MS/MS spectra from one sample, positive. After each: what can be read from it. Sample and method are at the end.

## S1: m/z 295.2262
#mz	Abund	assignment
55.0550	0.45	C4H7+
57.0706	0.45	C4H9+
67.0549	1.00	C5H7+
69.0705	0.53	C5H9+
71.0861	0.55	C5H11+
79.0548	0.59	C6H7+
81.0704	0.99	C6H9+
93.0702	0.65	C7H9+
95.0859	0.61	C7H11+
277.2157	0.86
Interpretation: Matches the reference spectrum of FA 18:3;O: C18H30O3, ion [M+H]+. Belongs to fatty acid. Observed at 2.7 min.

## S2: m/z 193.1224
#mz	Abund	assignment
57.0706	0.38	C4H9+ (C8H8O2 lost)
67.0549	0.33	C5H7+ (C7H10O2 lost)
81.0704	0.37	C6H9+ (C6H8O2 lost)
93.0703	0.38	C7H9+ (C5H8O2 lost)
107.0858	0.34	C8H11+ (C4H6O2 lost)
119.0493	0.41	C8H7O+ (C4H10O lost)
133.1013	0.36	C10H13+ (C2H4O2 lost)
135.0441	1.00	C8H7O2+ (C4H10 lost)
135.1169	0.51	C10H15+ (C2H2O2 lost)
193.1223	0.58	C12H17O2+ precursor
Interpretation: Composition C12H17O2+; not identified further. Observed at 2.7 min.

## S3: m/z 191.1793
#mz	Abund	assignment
57.0706	0.14	C4H9+ (C10H14 lost)
83.0860	0.21	C6H11+ (C8H12 lost)
91.0546	0.19	C7H7+ (C7H16 lost)
93.0703	0.25	C7H9+ (C7H14 lost)
105.0702	0.20	C8H9+ (C6H14 lost)
107.0858	0.44	C8H11+ (C6H12 lost)
119.0857	0.27	C9H11+ (C5H12 lost)
121.1013	0.35	C9H13+ (C5H10 lost)
135.1168	1.00	C10H15+ (C4H8 lost)
191.1794	0.29	C14H23+ precursor
Interpretation: Composition C14H23+; not identified further. Observed at 2.8 min.

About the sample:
Species: Mus musculus
Mass spectrometer: Q Exactive
Preparation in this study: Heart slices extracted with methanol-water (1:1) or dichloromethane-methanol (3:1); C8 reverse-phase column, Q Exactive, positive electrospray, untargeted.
Material: heart slices
Extract: methanol-water (1:1)
Latitude and longitude as deposited: 35.19 N, 97.44 W
Treatment: vehicle
Method: C8 column, positive mode, Q Exactive
Title: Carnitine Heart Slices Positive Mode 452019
